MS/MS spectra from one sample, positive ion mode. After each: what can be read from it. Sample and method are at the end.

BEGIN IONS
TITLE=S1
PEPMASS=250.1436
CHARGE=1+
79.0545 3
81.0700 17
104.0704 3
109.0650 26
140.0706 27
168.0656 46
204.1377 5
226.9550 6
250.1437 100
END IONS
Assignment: Composition C14H20NO3+; not identified further. RT 4.0 min.
Peaks:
250.1437 = C14H20NO3+ precursor
204.1377 = C13H18NO+ loss of CH2O2
168.0656 = C8H10NO3+ loss of C6H10
140.0706 = C7H10NO2+ loss of C7H10O
109.0650 = C7H9O+ loss of C7H11NO2
104.0704 = C4H10NO2+ loss of C10H10O
81.0700 = C6H9+ loss of C8H11NO3
79.0545 = C6H7+ loss of C8H13NO3

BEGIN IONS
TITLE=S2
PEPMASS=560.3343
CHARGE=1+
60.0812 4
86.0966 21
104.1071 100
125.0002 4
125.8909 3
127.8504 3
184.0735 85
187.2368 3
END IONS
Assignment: Composition C28H51NO8P+; not identified further. This ion alone may not settle the call. RT 5.1 min.
Peaks:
184.0735 = C5H15NO4P+
125.0002 = C2H6O4P+
104.1071 = C5H14NO+
86.0966 = C5H12N+
60.0812 = C3H10N+

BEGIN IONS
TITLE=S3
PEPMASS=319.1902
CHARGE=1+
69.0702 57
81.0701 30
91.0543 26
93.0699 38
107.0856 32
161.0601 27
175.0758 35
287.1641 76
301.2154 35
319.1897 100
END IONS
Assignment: Composition C19H27O4+; not identified further. RT 5.1 min.
Peaks:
319.1897 = C19H27O4+ precursor
287.1641 = C18H23O3+ loss of CH4O
175.0758 = C11H11O2+ loss of C8H16O2
161.0601 = C10H9O2+ loss of C9H18O2
107.0856 = C8H11+
93.0699 = C7H9+
91.0543 = C7H7+
81.0701 = C6H9+
69.0702 = C5H9+

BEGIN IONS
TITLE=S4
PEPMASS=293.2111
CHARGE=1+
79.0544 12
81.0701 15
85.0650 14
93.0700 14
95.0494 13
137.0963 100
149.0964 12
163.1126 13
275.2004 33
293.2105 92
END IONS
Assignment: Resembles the [M+H-H2O]+ spectrum of FA 18:3;O (m/z 277.2162); the precursor differs by +O. Ion formula C18H29O3+. The link is tentative. RT 5.4 min.
Peaks:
293.2105 = C18H29O3+ precursor
163.1126 = C11H15O+ loss of C7H14O2
149.0964 = C10H13O+ loss of C8H16O2
137.0963 = C9H13O+ loss of C9H16O2
95.0494 = C6H7O+ loss of C12H22O2
93.0700 = C7H9+
85.0650 = C5H9O+
81.0701 = C6H9+
79.0544 = C6H7+

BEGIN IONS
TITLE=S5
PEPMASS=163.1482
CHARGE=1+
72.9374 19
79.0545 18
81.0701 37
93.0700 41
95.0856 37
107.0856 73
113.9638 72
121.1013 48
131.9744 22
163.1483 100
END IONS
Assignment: Composition C12H19+; not identified further. RT 8.3 min.
Peaks:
163.1483 = C12H19+ precursor
121.1013 = C9H13+ loss of C3H6
107.0856 = C8H11+ loss of C4H8
95.0856 = C7H11+ loss of C5H8
93.0700 = C7H9+ loss of C5H10
81.0701 = C6H9+ loss of C6H10
79.0545 = C6H7+ loss of C6H12

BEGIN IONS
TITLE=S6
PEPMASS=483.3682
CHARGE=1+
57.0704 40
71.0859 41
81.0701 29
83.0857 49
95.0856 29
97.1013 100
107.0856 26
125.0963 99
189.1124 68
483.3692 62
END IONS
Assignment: Best ion formula, uncertain: C28H51O6+. This ion alone may not settle the call. RT 8.4 min.
Peaks:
483.3692 = C28H51O6+ precursor
189.1124 = C9H17O4+
125.0963 = C8H13O+
107.0856 = C8H11+
97.1013 = C7H13+
95.0856 = C7H11+
83.0857 = C6H11+
81.0701 = C6H9+
71.0859 = C5H11+
57.0704 = C4H9+

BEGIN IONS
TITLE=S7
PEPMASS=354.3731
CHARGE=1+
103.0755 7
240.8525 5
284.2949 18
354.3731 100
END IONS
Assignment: Composition C23H48NO+; not identified further. RT 9.3 min.
Peaks:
354.3731 = C23H48NO+ precursor
284.2949 = C18H38NO+ loss of C5H10
Possible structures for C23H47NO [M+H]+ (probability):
N-pentan-3-yloctadecanamide, CCCCCCCCCCCCCCCCCC(=O)NC(CC)CC, p=0.11
N-(3-methylbutan-2-yl)octadecanamide, CCCCCCCCCCCCCCCCCC(=O)NC(C)C(C)C, p=0.05
amylamine-C18:0, CCCCCCCCCCCCCCCCCC(=O)NCCCCC, p=0.04
N-(3-methylbutyl)octadecanamide, CCCCCCCCCCCCCCCCCC(=O)NCCC(C)C, p=0.03
other, p=0.77

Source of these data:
Organism or sample type: Mus musculus
MS platform: Q Exactive
Preparation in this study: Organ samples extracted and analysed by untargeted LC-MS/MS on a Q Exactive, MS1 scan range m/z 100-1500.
Sex: female
Material: trachea
Title: ABX 3D Mouse Plates 22-28
